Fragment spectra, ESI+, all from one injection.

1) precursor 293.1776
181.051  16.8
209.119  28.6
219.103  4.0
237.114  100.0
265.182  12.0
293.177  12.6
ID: Composition C17H25O4+; not identified further. RT 9.1 min.
Peak formulas, by exact mass: 181.051 = C9H9O4+; 209.119 = C12H17O3+ (C5H8O lost); 219.103 = C13H15O3+ (C4H10O lost); 237.114 = C13H17O4+ (C4H8 lost); 265.182 = C16H25O3+ (CO lost); 293.177 = C17H25O4+ (precursor)

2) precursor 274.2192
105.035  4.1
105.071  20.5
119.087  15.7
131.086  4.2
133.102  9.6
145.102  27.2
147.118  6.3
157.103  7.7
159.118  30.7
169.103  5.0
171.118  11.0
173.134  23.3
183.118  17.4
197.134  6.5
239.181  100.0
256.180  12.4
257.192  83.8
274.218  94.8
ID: Best ion formula, uncertain: C18H28NO+. RT 15.0 min.
Peak formulas, by exact mass: 105.035 = C7H5O+; 105.071 = C8H9+; 119.087 = C9H11+; 131.086 = C10H11+; 133.102 = C10H13+; 145.102 = C11H13+; 147.118 = C11H15+; 157.103 = C12H13+; 159.118 = C12H15+; 171.118 = C13H15+; 173.134 = C13H17+; 197.134 = C15H17+ (C3H11NO lost); 239.181 = C18H23+ (H2O + NH3 lost); 257.192 = C18H25O+ (NH3 lost); 274.218 = C18H28NO+ (precursor)

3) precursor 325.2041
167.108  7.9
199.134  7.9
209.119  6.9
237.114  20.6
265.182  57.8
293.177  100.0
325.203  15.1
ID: Ion C18H29O5+, likely [M+H]+ of C18H28O5; structure open. RT 10.3 min.
Peak formulas, by exact mass: 167.108 = C10H15O2+; 199.134 = C11H19O3+; 209.119 = C12H17O3+; 237.114 = C13H17O4+ (C5H12O lost); 265.182 = C16H25O3+ (C2H4O2 lost); 293.177 = C17H25O4+ (CH4O lost); 325.203 = C18H29O5+ (precursor)

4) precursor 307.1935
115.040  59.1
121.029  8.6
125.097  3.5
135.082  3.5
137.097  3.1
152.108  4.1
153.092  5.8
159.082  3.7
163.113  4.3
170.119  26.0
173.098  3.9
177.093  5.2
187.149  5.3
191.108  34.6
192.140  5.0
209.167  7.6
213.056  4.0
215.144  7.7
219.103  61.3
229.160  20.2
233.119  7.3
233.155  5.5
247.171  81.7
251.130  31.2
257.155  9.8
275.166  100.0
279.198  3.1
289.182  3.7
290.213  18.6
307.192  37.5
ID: Composition C18H27O4+; not identified further. RT 6.7 min.
Peak formulas, by exact mass: 115.040 = C5H7O3+; 121.029 = C7H5O2+; 153.092 = C9H13O2+; 163.113 = C11H15O+; 177.093 = C11H13O2+; 187.149 = C14H19+; 191.108 = C12H15O2+; 215.144 = C15H19O+ (C3H8O3 lost); 219.103 = C13H15O3+ (C5H12O lost); 229.160 = C16H21O+ (C2H6O3 lost); 233.119 = C14H17O3+ (C4H10O lost); 233.155 = C15H21O2+ (C3H6O2 lost); 247.171 = C16H23O2+ (C2H4O2 lost); 251.130 = C14H19O4+ (C4H8 lost); 257.155 = C17H21O2+ (CH6O2 lost); 275.166 = C17H23O3+ (CH4O lost); 307.192 = C18H27O4+ (precursor)

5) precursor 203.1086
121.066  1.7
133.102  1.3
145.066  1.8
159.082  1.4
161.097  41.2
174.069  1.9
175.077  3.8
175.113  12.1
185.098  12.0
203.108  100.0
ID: Composition C13H15O2+; not identified further. RT 13.6 min.
Peak formulas, by exact mass: 121.066 = C8H9O+ (C5H6O lost); 145.066 = C10H9O+ (C3H6O lost); 161.097 = C11H13O+ (C2H2O lost); 175.077 = C11H11O2+ (C2H4 lost); 175.113 = C12H15O+ (CO lost); 185.098 = C13H13O+ (H2O lost); 203.108 = C13H15O2+ (precursor)

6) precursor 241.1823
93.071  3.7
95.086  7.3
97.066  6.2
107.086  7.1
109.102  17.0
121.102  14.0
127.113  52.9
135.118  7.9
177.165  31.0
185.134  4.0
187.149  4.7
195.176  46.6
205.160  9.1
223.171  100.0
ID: Ion C14H25O3+, likely [M+H]+ of C14H24O3; structure open. RT 6.1 min.
Peak formulas, by exact mass: 95.086 = C7H11+; 97.066 = C6H9O+; 107.086 = C8H11+; 109.102 = C8H13+; 121.102 = C9H13+; 127.113 = C8H15O+; 135.118 = C10H15+; 177.165 = C13H21+ (CH2O2 + H2O lost); 187.149 = C14H19+ (3 H2O lost); 195.176 = C13H23O+ (CH2O2 lost); 205.160 = C14H21O+ (2 H2O lost); 223.171 = C14H23O2+ (H2O lost)

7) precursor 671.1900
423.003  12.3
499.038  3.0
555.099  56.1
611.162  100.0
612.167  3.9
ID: Unassigned. RT 8.8 min.

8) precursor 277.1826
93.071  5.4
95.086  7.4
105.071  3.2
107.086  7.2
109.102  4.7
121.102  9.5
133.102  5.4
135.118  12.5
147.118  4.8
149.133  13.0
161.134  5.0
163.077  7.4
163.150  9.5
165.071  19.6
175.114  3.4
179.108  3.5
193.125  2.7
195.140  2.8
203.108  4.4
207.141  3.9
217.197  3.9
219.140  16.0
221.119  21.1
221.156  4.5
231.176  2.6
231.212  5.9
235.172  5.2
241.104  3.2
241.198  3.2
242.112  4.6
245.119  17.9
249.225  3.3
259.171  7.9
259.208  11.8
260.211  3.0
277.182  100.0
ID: Composition C17H25O3+; not identified further. RT 12.2 min.
Peak formulas, by exact mass: 93.071 = C7H9+; 95.086 = C7H11+; 105.071 = C8H9+; 107.086 = C8H11+; 109.102 = C8H13+; 121.102 = C9H13+; 133.102 = C10H13+; 135.118 = C10H15+; 147.118 = C11H15+; 149.133 = C11H17+; 161.134 = C12H17+; 163.077 = C10H11O2+; 163.150 = C12H19+; 175.114 = C12H15O+; 179.108 = C11H15O2+ (C6H10O lost); 193.125 = C12H17O2+ (C5H8O lost); 195.140 = C12H19O2+ (C5H6O lost); 203.108 = C13H15O2+ (C4H10O lost); 207.141 = C13H19O2+ (C4H6O lost); 219.140 = C14H19O2+ (C3H6O lost); 221.119 = C13H17O3+ (C4H8 lost); 221.156 = C14H21O2+ (C3H4O lost); 231.176 = C16H23O+ (CH2O2 lost); 235.172 = C15H23O2+ (C2H2O lost); 259.171 = C17H23O2+ (H2O lost); 277.182 = C17H25O3+ (precursor)

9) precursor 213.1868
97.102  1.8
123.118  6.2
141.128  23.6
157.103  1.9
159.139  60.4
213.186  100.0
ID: Composition C13H25O2+; not identified further. RT 11.9 min.
Peak formulas, by exact mass: 123.118 = C9H15+ (C4H10O2 lost); 141.128 = C9H17O+ (C4H8O lost); 159.139 = C9H19O2+ (C4H6 lost); 213.186 = C13H25O2+ (precursor)

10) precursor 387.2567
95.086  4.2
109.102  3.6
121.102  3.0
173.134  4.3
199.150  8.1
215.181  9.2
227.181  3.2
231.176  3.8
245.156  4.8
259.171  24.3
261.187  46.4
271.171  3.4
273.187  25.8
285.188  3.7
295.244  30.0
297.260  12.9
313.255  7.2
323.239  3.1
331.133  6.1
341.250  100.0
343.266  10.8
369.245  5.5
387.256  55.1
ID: Composition C24H35O4+; not identified further. RT 15.9 min.
Peak formulas, by exact mass: 95.086 = C7H11+; 173.134 = C13H17+; 199.150 = C15H19+; 215.181 = C16H23+; 245.156 = C16H21O2+; 259.171 = C17H23O2+; 261.187 = C17H25O2+; 273.187 = C18H25O2+; 295.244 = C22H31+ (C2H4O4 lost); 297.260 = C22H33+ (C2H2O4 lost); 313.255 = C22H33O+ (C2H2O3 lost); 341.250 = C23H33O2+ (CH2O2 lost); 343.266 = C23H35O2+ (CO2 lost); 369.245 = C24H33O3+ (H2O lost); 387.256 = C24H35O4+ (precursor)

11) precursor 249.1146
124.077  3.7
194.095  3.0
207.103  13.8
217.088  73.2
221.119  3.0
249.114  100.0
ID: Best ion formula, uncertain: C14H17O4+. RT 5.7 min.
Peak formulas, by exact mass: 207.103 = C12H15O3+ (C2H2O lost); 217.088 = C13H13O3+ (CH4O lost); 221.119 = C13H17O3+ (CO lost); 249.114 = C14H17O4+ (precursor)

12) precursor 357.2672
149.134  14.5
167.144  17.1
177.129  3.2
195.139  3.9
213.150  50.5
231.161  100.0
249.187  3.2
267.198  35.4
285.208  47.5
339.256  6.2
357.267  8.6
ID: Formula C20H36O5 ([M+H]+), rings plus double bonds: 3. No structure assigned. RT 7.1 min.
Peak formulas, by exact mass: 149.134 = C11H17+; 167.144 = C11H19O+; 213.150 = C12H21O3+; 231.161 = C12H23O4+; 267.198 = C16H27O3+ (C4H10O2 lost); 285.208 = C16H29O4+ (C4H8O lost); 339.256 = C20H35O4+ (H2O lost); 357.267 = C20H37O5+ (precursor)

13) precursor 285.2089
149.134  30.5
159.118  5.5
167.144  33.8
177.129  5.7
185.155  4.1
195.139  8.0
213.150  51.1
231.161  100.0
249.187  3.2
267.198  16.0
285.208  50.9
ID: Ion C16H29O4+, likely [M+H]+ of C16H28O4; structure open. RT 16.5 min.
Ranked candidates for C16H28O4 [M+H]+: 1,6-dioxacyclooctadecane-7,18-dione, O=C1CCCCCCCCCCC(=O)OCCCCO1 (0.17); 3-methyl-1,5-dioxacycloheptadecane-6,17-dione, CC1COC(=O)CCCCCCCCCCC(=O)OC1 (0.16); none of these (0.67)
Peak formulas, by exact mass: 149.134 = C11H17+; 167.144 = C11H19O+; 185.155 = C11H21O2+; 195.139 = C12H19O2+ (C4H10O2 lost); 213.150 = C12H21O3+ (C4H8O lost); 231.161 = C12H23O4+ (C4H6 lost); 267.198 = C16H27O3+ (H2O lost); 285.208 = C16H29O4+ (precursor)

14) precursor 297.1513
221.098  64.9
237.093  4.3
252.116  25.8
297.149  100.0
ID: Best ion formula, uncertain: C19H21O3+. RT 10.1 min.
Peak formulas, by exact mass: 221.098 = C16H13O+ (C3H8O2 lost); 237.093 = C16H13O2+ (C3H8O lost); 252.116 = C17H16O2+•; 297.149 = C19H21O3+ (precursor)

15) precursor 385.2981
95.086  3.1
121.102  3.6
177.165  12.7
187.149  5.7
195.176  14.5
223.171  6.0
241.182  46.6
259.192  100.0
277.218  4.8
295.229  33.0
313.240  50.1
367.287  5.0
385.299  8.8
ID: Best ion formula, uncertain: C22H41O5+. RT 14.9 min.
Ranked candidates for C22H40O5 [M+H]+: O=C1CCCCCCCCCCCCC(=O)OCCCCOCCCCO1 (in silico) (0.13); none of these (0.87)
Peak formulas, by exact mass: 177.165 = C13H21+; 187.149 = C14H19+; 195.176 = C13H23O+; 223.171 = C14H23O2+; 241.182 = C14H25O3+; 259.192 = C14H27O4+; 295.229 = C18H31O3+ (C4H10O2 lost); 313.240 = C18H33O4+ (C4H8O lost); 367.287 = C22H39O4+ (H2O lost); 385.299 = C22H41O5+ (precursor)

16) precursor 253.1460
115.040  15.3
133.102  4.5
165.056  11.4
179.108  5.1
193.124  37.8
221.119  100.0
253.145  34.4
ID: Ion C14H21O4+, likely [M+H]+ of C14H20O4; structure open. RT 7.9 min.
Ranked candidates for C14H20O4 [M+H]+: COC(=O)CCC(=O)C1=C(C)C(=O)CCC1(C)C (in silico) (0.09); COC(=O)C1(C)CC2C(=O)CC1(C)C(=O)C2(C)C (0.07); none of these (0.84)
Peak formulas, by exact mass: 115.040 = C5H7O3+; 133.102 = C10H13+; 165.056 = C9H9O3+ (C5H12O lost); 179.108 = C11H15O2+ (C3H6O2 lost); 193.124 = C12H17O2+ (C2H4O2 lost); 221.119 = C13H17O3+ (CH4O lost); 253.145 = C14H21O4+ (precursor)

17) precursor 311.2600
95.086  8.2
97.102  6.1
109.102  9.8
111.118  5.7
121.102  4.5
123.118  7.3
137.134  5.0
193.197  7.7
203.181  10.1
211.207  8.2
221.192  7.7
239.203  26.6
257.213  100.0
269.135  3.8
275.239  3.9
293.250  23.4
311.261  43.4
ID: Best ion formula, uncertain: C19H35O3+. RT 15.1 min.
Peak formulas, by exact mass: 95.086 = C7H11+; 97.102 = C7H13+; 109.102 = C8H13+; 111.118 = C8H15+; 121.102 = C9H13+; 123.118 = C9H15+; 137.134 = C10H17+; 193.197 = C14H25+; 211.207 = C14H27O+; 221.192 = C15H25O+ (C4H10O2 lost); 239.203 = C15H27O2+ (C4H8O lost); 257.213 = C15H29O3+ (C4H6 lost); 293.250 = C19H33O2+ (H2O lost); 311.261 = C19H35O3+ (precursor)

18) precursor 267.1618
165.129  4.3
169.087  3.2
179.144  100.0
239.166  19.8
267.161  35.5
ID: Composition C15H23O4+; not identified further. RT 16.6 min.
Peak formulas, by exact mass: 165.129 = C11H17O+; 179.144 = C12H19O+ (C3H4O3 lost); 239.166 = C14H23O3+ (CO lost); 267.161 = C15H23O4+ (precursor)

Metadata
Species: Mus musculus
Instrument: LTQ Orbitrap Velos
Preparation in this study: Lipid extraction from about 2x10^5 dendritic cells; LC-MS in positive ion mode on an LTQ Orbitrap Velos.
Material: dendritic cells
Method: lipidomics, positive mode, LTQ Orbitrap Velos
Treatment: West Nile virus wild type (WNV-NY)
Time: 8 h
Title: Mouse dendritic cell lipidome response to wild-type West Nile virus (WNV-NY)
